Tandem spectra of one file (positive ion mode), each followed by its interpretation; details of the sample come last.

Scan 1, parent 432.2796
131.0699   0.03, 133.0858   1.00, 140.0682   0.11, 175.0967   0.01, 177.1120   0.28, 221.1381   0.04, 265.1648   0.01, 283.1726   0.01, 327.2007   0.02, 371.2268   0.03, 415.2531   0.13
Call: [M+NH4]+ of C18H38O10: Nonaethylene glycol, OCCOCCOCCOCCOCCOCCOCCOCCOCCO. (p = 0.92). tR 2.5 min.
Possible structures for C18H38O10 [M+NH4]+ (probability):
- Nonaethylene glycol, OCCOCCOCCOCCOCCOCCOCCOCCOCCO (92%)
- other (8%)
Assigned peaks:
- m/z 415.2531 C18H39O10+ loss of NH3
- m/z 221.1381 C10H21O5+
- m/z 177.1120 C8H17O4+
- m/z 133.0858 C6H13O3+

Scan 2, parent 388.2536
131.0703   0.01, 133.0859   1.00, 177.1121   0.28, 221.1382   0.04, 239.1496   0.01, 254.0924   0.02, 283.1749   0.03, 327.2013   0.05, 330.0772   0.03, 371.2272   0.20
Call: [M+NH4]+ of C16H34O9: Octaethylene glycol, OCCOCCOCCOCCOCCOCCOCCOCCO. (p = 0.92). tR 2.5 min.
Possible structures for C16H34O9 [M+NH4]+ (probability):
- Octaethylene glycol, OCCOCCOCCOCCOCCOCCOCCOCCO (92%)
- other (8%)
Assigned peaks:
- m/z 371.2272 C16H35O9+ loss of NH3
- m/z 327.2013 C14H31O8+ loss of C2H7NO
- m/z 177.1121 C8H17O4+
- m/z 133.0859 C6H13O3+

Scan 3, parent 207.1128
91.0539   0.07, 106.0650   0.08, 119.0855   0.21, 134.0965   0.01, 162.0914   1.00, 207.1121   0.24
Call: C11H14N2O2, seen as [M+H]+. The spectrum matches Phenylethylmalonamide, CCC(C(N)=O)(C(N)=O)c1ccccc1 (MSI level 2). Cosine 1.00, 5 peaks. tR 2.7 min.
Assigned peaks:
- m/z 207.1121 C11H15N2O2+ (precursor)
- m/z 162.0914 C10H12NO+ loss of CH3NO
- m/z 134.0965 C9H12N+ loss of C2H3NO2
- m/z 119.0855 C9H11+ loss of C2H4N2O2
- m/z 106.0650 C7H8N+
- m/z 91.0539 C7H7+

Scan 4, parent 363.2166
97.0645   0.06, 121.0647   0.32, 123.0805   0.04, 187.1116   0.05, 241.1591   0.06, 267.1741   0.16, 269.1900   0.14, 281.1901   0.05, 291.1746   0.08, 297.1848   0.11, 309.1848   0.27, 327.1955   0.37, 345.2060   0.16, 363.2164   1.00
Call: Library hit: Hydrocortisone; C21H30O5; [M+H]+; CC12CCC(=O)C=C1CCC1C2C(O)CC2(C)C1CCC2(O)C(=O)CO. tR 3.0 min.
Assigned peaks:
- m/z 363.2164 C21H31O5+ (precursor)
- m/z 345.2060 C21H29O4+ loss of H2O
- m/z 327.1955 C21H27O3+ loss of 2 H2O
- m/z 309.1848 C21H25O2+ loss of 3 H2O
- m/z 297.1848 C20H25O2+ loss of CH6O3
- m/z 291.1746 C21H23O+ loss of H8O4
- m/z 281.1901 C20H25O+ loss of CH6O4
- m/z 269.1900 C19H25O+ loss of C2H6O4
- m/z 267.1741 C19H23O+ loss of C2H8O4
- m/z 241.1591 C17H21O+
- m/z 187.1116 C13H15O+
- m/z 123.0805 C8H11O+
- m/z 121.0647 C8H9O+
- m/z 97.0645 C6H9O+

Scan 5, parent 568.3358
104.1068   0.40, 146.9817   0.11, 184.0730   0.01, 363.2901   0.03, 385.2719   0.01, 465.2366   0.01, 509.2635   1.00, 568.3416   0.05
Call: Ion C28H52NNaO7P+, likely [M+Na]+ of C28H52NO7P; structure open. (p = 0.93). tR 7.5 min.
Assigned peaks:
- m/z 568.3416 C28H52NNaO7P+ (precursor)
- m/z 509.2635 C25H43NaO7P+ loss of C3H9N
- m/z 146.9817 C2H5NaO4P+
- m/z 104.1068 C5H14NO+

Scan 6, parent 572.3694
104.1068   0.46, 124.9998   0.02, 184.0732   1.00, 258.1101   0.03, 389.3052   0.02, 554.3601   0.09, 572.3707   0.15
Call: Fragments are those of a lysophosphatidylcholine. Mass fits LPC 22:4, C30H54NO7P, as [M+H]+. tR 7.8 min.
Assigned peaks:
- m/z 572.3707 C30H55NO7P+ (precursor)
- m/z 554.3601 C30H53NO6P+ loss of H2O
- m/z 184.0732 C5H15NO4P+
- m/z 104.1068 C5H14NO+

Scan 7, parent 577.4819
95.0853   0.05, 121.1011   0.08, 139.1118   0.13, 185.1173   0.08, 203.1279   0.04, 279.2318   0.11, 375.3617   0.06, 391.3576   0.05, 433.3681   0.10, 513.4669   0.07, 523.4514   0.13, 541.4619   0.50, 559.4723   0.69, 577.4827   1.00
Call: Ion formula C36H65O5+; adduct and structure open. (p = 0.99). tR 8.2 min.
Assigned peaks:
- m/z 577.4827 C36H65O5+ (precursor)
- m/z 559.4723 C36H63O4+ loss of H2O
- m/z 541.4619 C36H61O3+ loss of 2 H2O
- m/z 523.4514 C36H59O2+ loss of 3 H2O
- m/z 513.4669 C35H61O2+ loss of CH2O2 + H2O
- m/z 433.3681 C28H49O3+
- m/z 391.3576 C26H47O2+
- m/z 375.3617 C26H47O+
- m/z 279.2318 C18H31O2+
- m/z 203.1279 C10H19O4+
- m/z 185.1173 C10H17O3+
- m/z 139.1118 C9H15O+
- m/z 121.1011 C9H13+
- m/z 95.0853 C7H11+

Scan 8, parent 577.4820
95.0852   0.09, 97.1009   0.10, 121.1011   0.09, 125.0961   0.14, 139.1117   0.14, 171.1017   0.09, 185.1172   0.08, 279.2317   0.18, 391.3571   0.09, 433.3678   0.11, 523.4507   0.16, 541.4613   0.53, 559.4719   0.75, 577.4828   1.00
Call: Ion formula C36H65O5+; adduct and structure open. (p = 0.99). tR 8.5 min.
Assigned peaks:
- m/z 577.4828 C36H65O5+ (precursor)
- m/z 559.4719 C36H63O4+ loss of H2O
- m/z 541.4613 C36H61O3+ loss of 2 H2O
- m/z 523.4507 C36H59O2+ loss of 3 H2O
- m/z 433.3678 C28H49O3+
- m/z 391.3571 C26H47O2+
- m/z 279.2317 C18H31O2+
- m/z 185.1172 C10H17O3+
- m/z 171.1017 C9H15O3+
- m/z 139.1117 C9H15O+
- m/z 125.0961 C8H13O+
- m/z 121.1011 C9H13+
- m/z 97.1009 C7H13+
- m/z 95.0852 C7H11+

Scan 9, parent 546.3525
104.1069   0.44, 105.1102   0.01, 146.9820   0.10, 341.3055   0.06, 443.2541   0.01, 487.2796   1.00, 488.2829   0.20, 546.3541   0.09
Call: Lipid LPC 18:0 (C26H54NO7P, [M+Na]+), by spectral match. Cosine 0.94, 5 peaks. tR 9.1 min.
Assigned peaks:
- m/z 546.3541 C26H54NNaO7P+ (precursor)
- m/z 487.2796 C23H45NaO7P+ loss of C3H9N
- m/z 341.3055 C21H41O3+
- m/z 146.9820 C2H5NaO4P+
- m/z 104.1069 C5H14NO+

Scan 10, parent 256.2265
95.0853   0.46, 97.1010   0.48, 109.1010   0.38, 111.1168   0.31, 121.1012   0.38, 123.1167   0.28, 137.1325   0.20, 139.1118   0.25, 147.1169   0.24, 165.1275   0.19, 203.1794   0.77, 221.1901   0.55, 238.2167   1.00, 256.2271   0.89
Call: Ion formula C15H30NO2+; adduct and structure open. (p = 0.99). tR 9.8 min.
Assigned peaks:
- m/z 256.2271 C15H30NO2+ (precursor)
- m/z 238.2167 C15H28NO+ loss of H2O
- m/z 221.1901 C15H25O+ loss of H2O + NH3
- m/z 203.1794 C15H23+ loss of 2 H2O + NH3
- m/z 139.1118 C9H15O+
- m/z 137.1325 C10H17+
- m/z 123.1167 C9H15+
- m/z 121.1012 C9H13+
- m/z 111.1168 C8H15+
- m/z 109.1010 C8H13+
- m/z 97.1010 C7H13+
- m/z 95.0853 C7H11+

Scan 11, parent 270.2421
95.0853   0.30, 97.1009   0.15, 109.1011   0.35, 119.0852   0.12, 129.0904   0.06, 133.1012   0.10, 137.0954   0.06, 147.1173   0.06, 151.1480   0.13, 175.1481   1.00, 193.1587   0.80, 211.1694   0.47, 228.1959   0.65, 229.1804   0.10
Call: Ion formula C16H32NO2+; adduct and structure open. (p = 0.99). tR 9.9 min.
Assigned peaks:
- m/z 228.1959 C13H26NO2+ loss of C3H6
- m/z 211.1694 C13H23O2+ loss of C3H9N
- m/z 193.1587 C13H21O+ loss of C3H11NO
- m/z 175.1481 C13H19+ loss of C3H13NO2
- m/z 151.1480 C11H19+
- m/z 147.1173 C11H15+
- m/z 137.0954 C9H13O+
- m/z 133.1012 C10H13+
- m/z 129.0904 C7H13O2+
- m/z 119.0852 C9H11+
- m/z 109.1011 C8H13+
- m/z 97.1009 C7H13+
- m/z 95.0853 C7H11+

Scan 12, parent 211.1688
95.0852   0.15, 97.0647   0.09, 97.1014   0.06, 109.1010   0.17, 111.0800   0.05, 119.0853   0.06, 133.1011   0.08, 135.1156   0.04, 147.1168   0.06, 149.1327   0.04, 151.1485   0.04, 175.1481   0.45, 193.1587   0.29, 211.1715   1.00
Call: Ion formula C13H23O2+; adduct and structure open. (p = 1.00) May be an in-source fragment of scan 11. tR 10.0 min.
Assigned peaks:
- m/z 211.1715 C13H23O2+ (precursor)
- m/z 193.1587 C13H21O+ loss of H2O
- m/z 175.1481 C13H19+ loss of 2 H2O
- m/z 151.1485 C11H19+ loss of C2H4O2
- m/z 149.1327 C11H17+ loss of C2H6O2
- m/z 147.1168 C11H15+ loss of C2H8O2
- m/z 133.1011 C10H13+ loss of C3H10O2
- m/z 111.0800 C7H11O+
- m/z 109.1010 C8H13+
- m/z 97.1014 C7H13+
- m/z 97.0647 C6H9O+
- m/z 95.0852 C7H11+

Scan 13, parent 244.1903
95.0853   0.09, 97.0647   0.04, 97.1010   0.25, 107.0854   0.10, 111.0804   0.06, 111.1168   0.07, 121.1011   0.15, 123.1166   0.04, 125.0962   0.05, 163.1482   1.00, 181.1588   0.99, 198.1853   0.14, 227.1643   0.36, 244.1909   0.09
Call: Ion formula C13H26NO3+; adduct and structure open. (p = 1.00). tR 10.4 min.
Assigned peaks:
- m/z 244.1909 C13H26NO3+ (precursor)
- m/z 227.1643 C13H23O3+ loss of NH3
- m/z 198.1853 C12H24NO+ loss of CH2O2
- m/z 181.1588 C12H21O+ loss of CH5NO2
- m/z 163.1482 C12H19+ loss of CH7NO3
- m/z 125.0962 C8H13O+
- m/z 121.1011 C9H13+
- m/z 111.1168 C8H15+
- m/z 111.0804 C7H11O+
- m/z 107.0854 C8H11+
- m/z 97.1010 C7H13+
- m/z 95.0853 C7H11+

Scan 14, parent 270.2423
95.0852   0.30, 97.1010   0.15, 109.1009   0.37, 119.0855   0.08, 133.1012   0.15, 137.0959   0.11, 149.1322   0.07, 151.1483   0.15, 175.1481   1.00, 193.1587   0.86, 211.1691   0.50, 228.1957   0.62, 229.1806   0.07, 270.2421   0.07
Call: Ion formula C16H32NO2+; adduct and structure open. (p = 0.99). tR 10.4 min.
Assigned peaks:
- m/z 270.2421 C16H32NO2+ (precursor)
- m/z 228.1957 C13H26NO2+ loss of C3H6
- m/z 211.1691 C13H23O2+ loss of C3H9N
- m/z 193.1587 C13H21O+ loss of C3H11NO
- m/z 175.1481 C13H19+ loss of C3H13NO2
- m/z 151.1483 C11H19+
- m/z 137.0959 C9H13O+
- m/z 133.1012 C10H13+
- m/z 119.0855 C9H11+
- m/z 109.1009 C8H13+
- m/z 97.1010 C7H13+
- m/z 95.0852 C7H11+

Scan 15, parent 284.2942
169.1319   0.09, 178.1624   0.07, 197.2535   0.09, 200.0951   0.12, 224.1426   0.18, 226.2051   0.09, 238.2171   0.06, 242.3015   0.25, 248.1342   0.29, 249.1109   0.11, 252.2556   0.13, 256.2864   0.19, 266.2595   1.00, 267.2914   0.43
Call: Ion formula C18H38NO+; adduct and structure open. (p = 0.94). tR 10.5 min.

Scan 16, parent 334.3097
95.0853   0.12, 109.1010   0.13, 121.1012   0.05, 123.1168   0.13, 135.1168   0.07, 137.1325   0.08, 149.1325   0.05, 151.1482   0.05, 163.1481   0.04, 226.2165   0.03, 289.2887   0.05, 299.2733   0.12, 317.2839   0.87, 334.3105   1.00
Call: Ion formula C22H40NO+; adduct and structure open. (p = 1.00). tR 10.7 min.
Assigned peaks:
- m/z 334.3105 C22H40NO+ (precursor)
- m/z 317.2839 C22H37O+ loss of NH3
- m/z 299.2733 C22H35+ loss of H2O + NH3
- m/z 289.2887 C21H37+ loss of CH3NO
- m/z 163.1481 C12H19+
- m/z 151.1482 C11H19+
- m/z 149.1325 C11H17+
- m/z 137.1325 C10H17+
- m/z 135.1168 C10H15+
- m/z 123.1168 C9H15+
- m/z 121.1012 C9H13+
- m/z 109.1010 C8H13+
- m/z 95.0853 C7H11+

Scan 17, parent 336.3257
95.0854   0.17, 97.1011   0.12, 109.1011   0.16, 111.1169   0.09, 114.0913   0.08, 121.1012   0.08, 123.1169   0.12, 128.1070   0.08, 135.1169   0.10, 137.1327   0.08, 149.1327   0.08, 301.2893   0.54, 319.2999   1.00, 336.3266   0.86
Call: Ion formula C22H42NO+; adduct and structure open. (p = 0.99). tR 12.1 min.
Assigned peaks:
- m/z 336.3266 C22H42NO+ (precursor)
- m/z 319.2999 C22H39O+ loss of NH3
- m/z 301.2893 C22H37+ loss of H2O + NH3
- m/z 149.1327 C11H17+
- m/z 137.1327 C10H17+
- m/z 135.1169 C10H15+
- m/z 128.1070 C7H14NO+
- m/z 123.1169 C9H15+
- m/z 121.1012 C9H13+
- m/z 114.0913 C6H12NO+
- m/z 111.1169 C8H15+
- m/z 109.1011 C8H13+
- m/z 97.1011 C7H13+
- m/z 95.0854 C7H11+

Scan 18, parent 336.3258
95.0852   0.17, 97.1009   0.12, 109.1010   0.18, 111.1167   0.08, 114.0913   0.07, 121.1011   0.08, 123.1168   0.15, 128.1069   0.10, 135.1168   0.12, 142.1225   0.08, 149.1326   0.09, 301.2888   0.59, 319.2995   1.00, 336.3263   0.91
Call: Ion formula C22H42NO+; adduct and structure open. (p = 0.99). tR 12.6 min.
Assigned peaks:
- m/z 336.3263 C22H42NO+ (precursor)
- m/z 319.2995 C22H39O+ loss of NH3
- m/z 301.2888 C22H37+ loss of H2O + NH3
- m/z 149.1326 C11H17+
- m/z 142.1225 C8H16NO+
- m/z 135.1168 C10H15+
- m/z 128.1069 C7H14NO+
- m/z 123.1168 C9H15+
- m/z 121.1011 C9H13+
- m/z 114.0913 C6H12NO+
- m/z 111.1167 C8H15+
- m/z 109.1010 C8H13+
- m/z 97.1009 C7H13+
- m/z 95.0852 C7H11+

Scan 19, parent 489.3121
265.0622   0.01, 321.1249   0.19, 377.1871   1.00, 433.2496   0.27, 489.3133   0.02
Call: Ion C29H46O4P+, likely [M+H]+ of C29H45O4P; structure open. (p = 0.92). tR 12.8 min.
Possible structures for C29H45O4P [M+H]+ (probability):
- bis(2,4-ditert-butylphenyl) methyl phosphate, COP(=O)(Oc1ccc(C(C)(C)C)cc1C(C)(C)C)Oc1ccc(C(C)(C)C)cc1C(C)(C)C (37%)
- other (63%)
Assigned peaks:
- m/z 489.3133 C29H46O4P+ (precursor)
- m/z 433.2496 C25H38O4P+ loss of C4H8
- m/z 377.1871 C21H30O4P+
- m/z 321.1249 C17H22O4P+

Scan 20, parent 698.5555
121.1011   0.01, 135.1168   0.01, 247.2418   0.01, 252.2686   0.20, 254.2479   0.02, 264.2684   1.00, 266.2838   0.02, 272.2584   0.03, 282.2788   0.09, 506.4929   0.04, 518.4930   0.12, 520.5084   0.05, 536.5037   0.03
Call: Level 3: HexCer 18:1;O2/16:1 | C40H75NO8 | [M+H]+. tR 13.9 min.
Assigned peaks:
- m/z 520.5084 C34H66NO2+
- m/z 518.4930 C34H64NO2+
- m/z 282.2788 C18H36NO+
- m/z 264.2684 C18H34N+
- m/z 252.2686 C17H34N+

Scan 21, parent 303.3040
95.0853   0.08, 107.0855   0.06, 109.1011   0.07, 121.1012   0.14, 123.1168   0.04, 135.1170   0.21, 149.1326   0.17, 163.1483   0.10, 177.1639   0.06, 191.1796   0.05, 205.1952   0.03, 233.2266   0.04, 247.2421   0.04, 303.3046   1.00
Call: Ion formula C22H39+; adduct and structure open. May be an in-source fragment. (p = 1.00). tR 14.0 min.
Assigned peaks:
- m/z 303.3046 C22H39+ (precursor)
- m/z 247.2421 C18H31+ loss of C4H8
- m/z 233.2266 C17H29+ loss of C5H10
- m/z 205.1952 C15H25+ loss of C7H14
- m/z 191.1796 C14H23+
- m/z 177.1639 C13H21+
- m/z 163.1483 C12H19+
- m/z 149.1326 C11H17+
- m/z 135.1170 C10H15+
- m/z 123.1168 C9H15+
- m/z 121.1012 C9H13+
- m/z 109.1011 C8H13+
- m/z 107.0855 C8H11+
- m/z 95.0853 C7H11+

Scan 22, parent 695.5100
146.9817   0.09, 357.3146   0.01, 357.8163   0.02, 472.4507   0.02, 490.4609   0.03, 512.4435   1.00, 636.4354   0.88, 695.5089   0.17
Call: Lipid SM 32:2;O2 (C37H73N2O6P, [M+Na]+); chains and positions are not fixed. (p = 0.93). tR 14.0 min.
Assigned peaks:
- m/z 695.5089 C37H73N2NaO6P+ (precursor)
- m/z 636.4354 C34H64NNaO6P+ loss of C3H9N
- m/z 146.9817 C2H5NaO4P+

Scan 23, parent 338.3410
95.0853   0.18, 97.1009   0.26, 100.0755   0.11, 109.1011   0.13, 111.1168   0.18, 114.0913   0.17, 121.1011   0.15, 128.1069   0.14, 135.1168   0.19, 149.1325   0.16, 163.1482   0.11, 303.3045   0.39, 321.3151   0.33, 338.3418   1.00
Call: Ion C22H44NO+, likely [M+H]+ of C22H43NO; structure open. (p = 0.97). tR 14.4 min.
Assigned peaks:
- m/z 338.3418 C22H44NO+ (precursor)
- m/z 321.3151 C22H41O+ loss of NH3
- m/z 303.3045 C22H39+ loss of H2O + NH3
- m/z 163.1482 C12H19+
- m/z 149.1325 C11H17+
- m/z 135.1168 C10H15+
- m/z 128.1069 C7H14NO+
- m/z 121.1011 C9H13+
- m/z 114.0913 C6H12NO+
- m/z 111.1168 C8H15+
- m/z 109.1011 C8H13+
- m/z 100.0755 C5H10NO+
- m/z 97.1009 C7H13+
- m/z 95.0853 C7H11+

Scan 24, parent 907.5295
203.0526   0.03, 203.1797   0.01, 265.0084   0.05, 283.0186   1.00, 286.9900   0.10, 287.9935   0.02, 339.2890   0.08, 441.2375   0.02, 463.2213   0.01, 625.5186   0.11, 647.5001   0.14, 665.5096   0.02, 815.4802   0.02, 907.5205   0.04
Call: Ion C47H81NaO13P+, likely [M+Na]+ of C47H81O13P; structure open. (p = 0.98). tR 15.4 min.
Assigned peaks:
- m/z 907.5205 C47H81NaO13P+ (precursor)
- m/z 339.2890 C21H39O3+
- m/z 283.0186 C6H13NaO9P+
- m/z 265.0084 C6H11NaO8P+

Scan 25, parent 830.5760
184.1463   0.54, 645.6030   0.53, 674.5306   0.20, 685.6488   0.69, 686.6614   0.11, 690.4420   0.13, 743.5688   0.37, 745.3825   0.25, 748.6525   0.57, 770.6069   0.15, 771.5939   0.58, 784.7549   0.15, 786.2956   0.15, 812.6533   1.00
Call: Not annotated. tR 15.8 min.

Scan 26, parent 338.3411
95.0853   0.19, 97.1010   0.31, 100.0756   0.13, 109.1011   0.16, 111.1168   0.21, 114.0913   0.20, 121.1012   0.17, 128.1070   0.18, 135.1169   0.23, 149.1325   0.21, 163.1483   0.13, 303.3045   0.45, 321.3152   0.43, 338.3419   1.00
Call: Ion C22H44NO+, likely [M+H]+ of C22H43NO; structure open. Class: Fatty Acyls. (p = 0.97). tR 15.8 min.
Assigned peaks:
- m/z 338.3419 C22H44NO+ (precursor)
- m/z 321.3152 C22H41O+ loss of NH3
- m/z 303.3045 C22H39+ loss of H2O + NH3
- m/z 163.1483 C12H19+
- m/z 149.1325 C11H17+
- m/z 135.1169 C10H15+
- m/z 128.1070 C7H14NO+
- m/z 121.1012 C9H13+
- m/z 114.0913 C6H12NO+
- m/z 111.1168 C8H15+
- m/z 109.1011 C8H13+
- m/z 100.0756 C5H10NO+
- m/z 97.1010 C7H13+
- m/z 95.0853 C7H11+

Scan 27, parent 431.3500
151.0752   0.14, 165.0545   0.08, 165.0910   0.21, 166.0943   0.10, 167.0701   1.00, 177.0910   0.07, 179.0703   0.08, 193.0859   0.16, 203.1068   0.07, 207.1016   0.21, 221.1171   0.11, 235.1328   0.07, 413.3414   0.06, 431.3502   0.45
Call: Ion formula C28H47O3+; adduct and structure open. (p = 0.99). tR 16.0 min.
Assigned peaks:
- m/z 431.3502 C28H47O3+ (precursor)
- m/z 413.3414 C28H45O2+ loss of H2O
- m/z 235.1328 C14H19O3+
- m/z 221.1171 C13H17O3+
- m/z 207.1016 C12H15O3+
- m/z 203.1068 C13H15O2+
- m/z 193.0859 C11H13O3+
- m/z 179.0703 C10H11O3+
- m/z 177.0910 C11H13O2+
- m/z 167.0701 C9H11O3+
- m/z 165.0910 C10H13O2+
- m/z 165.0545 C9H9O3+
- m/z 151.0752 C9H11O2+

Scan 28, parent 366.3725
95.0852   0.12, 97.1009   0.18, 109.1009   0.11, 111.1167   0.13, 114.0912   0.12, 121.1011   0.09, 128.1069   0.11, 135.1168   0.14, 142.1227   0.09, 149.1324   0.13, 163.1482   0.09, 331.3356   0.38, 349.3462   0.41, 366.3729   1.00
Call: Ion C24H48NO+, likely [M+H]+ of C24H47NO; structure open. Class: Fatty Acyls. (p = 0.98). tR 16.5 min.
Assigned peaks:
- m/z 366.3729 C24H48NO+ (precursor)
- m/z 349.3462 C24H45O+ loss of NH3
- m/z 331.3356 C24H43+ loss of H2O + NH3
- m/z 163.1482 C12H19+
- m/z 149.1324 C11H17+
- m/z 142.1227 C8H16NO+
- m/z 135.1168 C10H15+
- m/z 128.1069 C7H14NO+
- m/z 121.1011 C9H13+
- m/z 114.0912 C6H12NO+
- m/z 111.1167 C8H15+
- m/z 109.1009 C8H13+
- m/z 97.1009 C7H13+
- m/z 95.0852 C7H11+

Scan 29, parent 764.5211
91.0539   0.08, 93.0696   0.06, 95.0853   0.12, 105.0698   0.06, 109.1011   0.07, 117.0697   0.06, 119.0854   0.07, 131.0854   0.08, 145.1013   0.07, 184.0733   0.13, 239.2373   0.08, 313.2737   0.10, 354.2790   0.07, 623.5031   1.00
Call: Ion formula C43H75NO8P+; adduct and structure open. (p = 1.00). tR 18.8 min.
Assigned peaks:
- m/z 623.5031 C41H67O4+
- m/z 354.2790 C24H36NO+
- m/z 313.2737 C19H37O3+
- m/z 239.2373 C16H31O+
- m/z 184.0733 C5H15NO4P+
- m/z 145.1013 C11H13+
- m/z 131.0854 C10H11+
- m/z 119.0854 C9H11+
- m/z 117.0697 C9H9+
- m/z 109.1011 C8H13+
- m/z 105.0698 C8H9+
- m/z 95.0853 C7H11+
- m/z 93.0696 C7H9+
- m/z 91.0539 C7H7+

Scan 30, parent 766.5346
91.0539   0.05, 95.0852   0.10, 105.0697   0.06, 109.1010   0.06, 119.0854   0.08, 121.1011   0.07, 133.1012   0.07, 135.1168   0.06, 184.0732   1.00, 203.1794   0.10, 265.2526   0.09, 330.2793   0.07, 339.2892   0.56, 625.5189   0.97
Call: Ion formula C43H77NO8P+; adduct and structure open. (p = 1.00). tR 19.4 min.
Assigned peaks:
- m/z 625.5189 C41H69O4+
- m/z 339.2892 C21H39O3+
- m/z 330.2793 C22H36NO+
- m/z 265.2526 C18H33O+
- m/z 203.1794 C15H23+
- m/z 184.0732 C5H15NO4P+
- m/z 135.1168 C10H15+
- m/z 133.1012 C10H13+
- m/z 121.1011 C9H13+
- m/z 119.0854 C9H11+
- m/z 109.1010 C8H13+
- m/z 105.0697 C8H9+
- m/z 95.0852 C7H11+
- m/z 91.0539 C7H7+

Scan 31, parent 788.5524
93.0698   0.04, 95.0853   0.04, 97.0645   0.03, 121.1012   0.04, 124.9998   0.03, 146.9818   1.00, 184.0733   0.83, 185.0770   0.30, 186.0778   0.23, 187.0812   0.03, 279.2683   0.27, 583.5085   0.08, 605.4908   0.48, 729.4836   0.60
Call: Lipid PC O-36:5 (C44H80NO7P, [M+Na]+); chains and positions are not fixed. (p = 0.91). tR 19.8 min.
Assigned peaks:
- m/z 729.4836 C41H71NaO7P+ loss of C3H9N
- m/z 583.5085 C39H67O3+
- m/z 279.2683 C19H35O+
- m/z 146.9818 C2H5NaO4P+
- m/z 95.0853 C7H11+

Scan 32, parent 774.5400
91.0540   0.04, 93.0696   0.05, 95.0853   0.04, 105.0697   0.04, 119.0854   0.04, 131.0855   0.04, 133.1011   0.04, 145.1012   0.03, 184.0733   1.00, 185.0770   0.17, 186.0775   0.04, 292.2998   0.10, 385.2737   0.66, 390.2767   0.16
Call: Ion formula C45H77NO7P+; adduct and structure open. (p = 0.99). tR 19.9 min.
Assigned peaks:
- m/z 390.2767 C20H41NO4P+
- m/z 385.2737 C25H37O3+
- m/z 292.2998 C20H38N+
- m/z 184.0733 C5H15NO4P+
- m/z 119.0854 C9H11+
- m/z 105.0697 C8H9+
- m/z 93.0696 C7H9+
- m/z 91.0540 C7H7+

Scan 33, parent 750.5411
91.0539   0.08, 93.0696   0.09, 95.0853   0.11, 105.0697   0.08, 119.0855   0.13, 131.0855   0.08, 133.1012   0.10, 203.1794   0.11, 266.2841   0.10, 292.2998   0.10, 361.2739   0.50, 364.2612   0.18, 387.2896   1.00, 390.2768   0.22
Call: Ion formula C43H77NO7P+; adduct and structure open. Class: Glycerophospholipids. (p = 1.00). tR 20.3 min.
Assigned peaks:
- m/z 390.2768 C20H41NO4P+
- m/z 387.2896 C25H39O3+
- m/z 364.2612 C18H39NO4P+
- m/z 361.2739 C23H37O3+
- m/z 292.2998 C20H38N+
- m/z 266.2841 C18H36N+
- m/z 203.1794 C15H23+
- m/z 133.1012 C10H13+
- m/z 131.0855 C10H11+
- m/z 119.0855 C9H11+
- m/z 105.0697 C8H9+
- m/z 95.0853 C7H11+
- m/z 93.0696 C7H9+
- m/z 91.0539 C7H7+

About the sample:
Organism or sample type: Homo sapiens
Acquired on: LTQ Velos ETD
Study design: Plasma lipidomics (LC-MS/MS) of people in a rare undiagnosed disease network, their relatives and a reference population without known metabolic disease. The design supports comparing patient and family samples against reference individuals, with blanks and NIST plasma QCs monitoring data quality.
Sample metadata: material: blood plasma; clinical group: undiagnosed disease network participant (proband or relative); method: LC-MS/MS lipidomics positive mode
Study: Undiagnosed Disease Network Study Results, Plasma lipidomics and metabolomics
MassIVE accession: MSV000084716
